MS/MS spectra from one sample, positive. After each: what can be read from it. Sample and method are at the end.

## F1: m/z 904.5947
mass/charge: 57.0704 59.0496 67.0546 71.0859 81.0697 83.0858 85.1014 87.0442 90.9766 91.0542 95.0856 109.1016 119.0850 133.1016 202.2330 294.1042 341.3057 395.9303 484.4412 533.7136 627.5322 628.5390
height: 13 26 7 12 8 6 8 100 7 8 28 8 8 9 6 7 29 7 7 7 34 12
label: [C4H9+] [C3H7O+] [C5H7+] [C5H11+] [C6H9+] [C6H11+] [C6H13+] [C4H7O2+] - [C7H7+] [C7H11+] [C8H13+] [C9H11+] [C10H13+] - - [C21H41O3+] - - - [C41H71O4+] -
Call: Level 3: PI 38:4 | C47H83O13P | [M+NH4]+. Only the total of carbons and double bonds is known. tR 4.9 min.

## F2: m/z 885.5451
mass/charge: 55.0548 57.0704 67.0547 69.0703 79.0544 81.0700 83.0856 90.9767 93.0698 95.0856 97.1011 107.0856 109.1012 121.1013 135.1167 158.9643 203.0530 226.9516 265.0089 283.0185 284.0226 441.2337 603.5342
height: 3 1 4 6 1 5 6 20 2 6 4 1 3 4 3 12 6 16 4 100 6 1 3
label: - - [C5H7+] [C5H9+] - [C6H9+] [C6H11+] - - [C7H11+] - - - [C9H13+] - - [C6H12NaO6+] - - [C6H13NaO9P+] - - -
Call: Ion C45H83NaO13P+, likely [M+Na]+ of C45H83O13P; structure open. Class: Glycerophospholipids. Confidence 0.92. tR 7.7 min.

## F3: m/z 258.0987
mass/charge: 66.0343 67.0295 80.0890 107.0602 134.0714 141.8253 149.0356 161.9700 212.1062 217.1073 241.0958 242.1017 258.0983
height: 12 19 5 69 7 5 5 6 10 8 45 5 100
label: [C4H4N+] [C3H3N2+] - [C6H7N2+] [C7H8N3+] - [C7H5N2O2+] - - - [C12H11N5O+•] - [C12H12N5O2+ (precursor)]
Call: Ion C12H12N5O2+, likely [M+H]+ of C12H11N5O2; structure open. Class: Benzene and substituted derivatives. Confidence 0.96. tR 6.2 min.
Structure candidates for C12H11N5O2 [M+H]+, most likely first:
  0.30 (4,6-dimethylpyrimidin-2-yl)-(4-nitrophenyl)diazene, Cc1cc(C)nc(N=Nc2ccc([N+](=O)[O-])cc2)n1
  0.07 4-[(4-nitrophenyl)diazenyl]benzene-1,3-diamine, Nc1ccc(N=Nc2ccc([N+](=O)[O-])cc2)c(N)c1
  0.03 Cc1cc(C)nc(N=Nc2ccccc2[N+](=O)[O-])n1 (in silico)
  0.60 something else

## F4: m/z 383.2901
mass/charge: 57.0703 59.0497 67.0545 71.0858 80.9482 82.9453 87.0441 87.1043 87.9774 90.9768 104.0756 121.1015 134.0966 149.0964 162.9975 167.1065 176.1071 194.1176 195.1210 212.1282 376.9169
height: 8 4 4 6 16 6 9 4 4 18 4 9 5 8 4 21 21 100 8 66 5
label: [C4H9+] - - [C5H11+] - - [C4H7O2+] - - - - [C9H13+] [C9H12N+] [C10H13O+] - [C10H15O2+] [C11H14NO+] [C11H16NO2+] - [C11H18NO3+] -
Call: Ion C21H39N2O4+, likely [M+NH4]+ of C21H35NO4; structure open. Confidence 0.94. tR 4.8 min.

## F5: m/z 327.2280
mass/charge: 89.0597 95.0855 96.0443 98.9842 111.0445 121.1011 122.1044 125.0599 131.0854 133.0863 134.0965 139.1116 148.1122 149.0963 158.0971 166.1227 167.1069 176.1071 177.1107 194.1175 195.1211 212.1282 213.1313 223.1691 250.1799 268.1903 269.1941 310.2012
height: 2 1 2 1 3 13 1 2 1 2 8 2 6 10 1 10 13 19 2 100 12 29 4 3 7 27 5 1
label: - - - - - [C9H13+] - - - - [C9H12N+] - [C10H14N+] [C10H13O+] - [C10H16NO+] [C10H15O2+] [C11H14NO+] - [C11H16NO2+] - [C11H18NO3+] - - [C15H24NO2+ loss of C2H7NO2] [C15H26NO3+ loss of C2H5NO] - -
Call: Ion C17H31N2O4+, likely [M+NH4]+ of C17H27NO4; structure open. Confidence 0.99. tR 4.0 min.

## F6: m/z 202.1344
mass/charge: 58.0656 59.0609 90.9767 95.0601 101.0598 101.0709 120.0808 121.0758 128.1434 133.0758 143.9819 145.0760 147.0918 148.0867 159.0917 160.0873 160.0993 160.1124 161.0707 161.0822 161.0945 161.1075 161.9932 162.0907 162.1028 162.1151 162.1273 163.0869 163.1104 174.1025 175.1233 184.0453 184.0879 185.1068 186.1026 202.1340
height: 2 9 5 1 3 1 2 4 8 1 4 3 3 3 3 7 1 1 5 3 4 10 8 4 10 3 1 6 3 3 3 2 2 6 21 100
label: [C3H8N+] [C2H7N2+] - [C5H7N2+] - - [C8H10N+ loss of C4H6N2] [C7H9N2+ loss of C5H7N] - [C8H9N2+ loss of C4H7N] - [C9H9N2+ loss of C3H7N] [C9H11N2+ loss of C3H5N] [C8H10N3+ loss of C4H6] [C10H11N2+ loss of C2H5N] [C9H10N3+ loss of C3H6] - [C11H14N+ loss of CH2N2] - - [C9H11N3+•] [C10H13N2+ loss of C2H3N] - - [C9H12N3+ loss of C3H4] [C10H14N2+•] [C11H16N+ loss of CN2] - [C9H13N3+•] [C10H12N3+ loss of C2H4] [C11H15N2+ loss of HCN] - - [C12H13N2+ loss of NH3] [C11H12N3+ loss of CH4] [C12H16N3+ (precursor)]
Call: Tentative composition C12H16N3+. Confidence 0.81. tR 7.7 min.

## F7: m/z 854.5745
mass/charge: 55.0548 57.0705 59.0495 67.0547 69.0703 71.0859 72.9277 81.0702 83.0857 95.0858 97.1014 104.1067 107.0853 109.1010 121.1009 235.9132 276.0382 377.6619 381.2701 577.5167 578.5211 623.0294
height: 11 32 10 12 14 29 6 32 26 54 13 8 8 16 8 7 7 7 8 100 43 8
label: [C4H7+] [C4H9+] [C3H7O+] [C5H7+] [C5H9+] [C5H11+] - [C6H9+] [C6H11+] [C7H11+] [C7H13+] - [C8H11+] [C8H13+] [C9H13+] - - - - [C37H69O4+] - -
Call: PI 34:1, C43H81O13P, [M+NH4]+; phosphatidylinositol by its class-specific fragments. tR 5.3 min.

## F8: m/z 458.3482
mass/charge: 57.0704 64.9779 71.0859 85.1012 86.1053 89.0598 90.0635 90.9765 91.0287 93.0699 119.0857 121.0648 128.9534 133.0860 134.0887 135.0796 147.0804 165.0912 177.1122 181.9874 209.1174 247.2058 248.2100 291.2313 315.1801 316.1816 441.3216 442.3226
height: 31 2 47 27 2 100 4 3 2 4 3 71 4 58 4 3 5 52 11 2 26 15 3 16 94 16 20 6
label: [C4H9+] - [C5H11+] [C6H13+] - - - - - - - [C8H9O+] - - - - [C10H11O+] [C10H13O2+] - - [C12H17O3+] [C17H27O+] - - [C16H27O6+] - [C25H45O6+ loss of NH3] -
Call: Composition C25H48NO6+; not identified further. Class: Benzene and substituted derivatives. Confidence 1.00. tR 4.5 min.

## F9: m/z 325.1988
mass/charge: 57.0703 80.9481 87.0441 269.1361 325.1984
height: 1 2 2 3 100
label: [C4H9+] - [C4H7O2+] [C12H22NaO5+ loss of C4H8] [C16H30NaO5+ (precursor)]
Call: Composition C16H30NaO5+; not identified further. Confidence 0.93. tR 4.7 min.
Structure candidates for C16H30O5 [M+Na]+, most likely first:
  0.15 dibutyl 2-butoxybutanedioate, CCCCOC(=O)CC(OCCCC)C(=O)OCCCC
  0.06 10-(2-butoxyethoxy)-10-oxodecanoic acid, CCCCOCCOC(=O)CCCCCCCCC(=O)O
  0.06 bis(2-methylpropyl) 2-(2-methylpropoxy)butanedioate, CC(C)COC(=O)CC(OCC(C)C)C(=O)OCC(C)C
  0.73 something else

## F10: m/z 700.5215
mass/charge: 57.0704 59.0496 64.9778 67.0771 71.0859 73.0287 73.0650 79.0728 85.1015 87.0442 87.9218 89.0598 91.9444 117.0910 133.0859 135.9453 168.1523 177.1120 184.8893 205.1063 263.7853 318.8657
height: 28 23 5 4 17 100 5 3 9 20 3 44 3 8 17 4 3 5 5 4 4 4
label: [C4H9+] [C3H7O+] - - [C5H11+] [C3H5O2+] [C4H9O+] - [C6H13+] [C4H7O2+] - [C4H9O2+] - [C6H13O2+] [C6H13O3+] - - [C8H17O4+] - [C9H17O5+] - -
Call: Ion C35H74NO12+, likely [M+NH4]+ of C35H70O12; structure open. Confidence 0.93. tR 5.3 min.
Structure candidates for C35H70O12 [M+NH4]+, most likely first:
  0.10 CCCCCCCCCCCCOCCOCCOCCOCCOCCOCCOCCOCCOCCOCCC(=O)OCC
  0.07 CCCCCCCCCCCCCOCCOCCOCCOCCOCCOCCOCCOCCOCCOCCC(=O)OC
  0.83 something else

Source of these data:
Acquired on: Q Exactive
Run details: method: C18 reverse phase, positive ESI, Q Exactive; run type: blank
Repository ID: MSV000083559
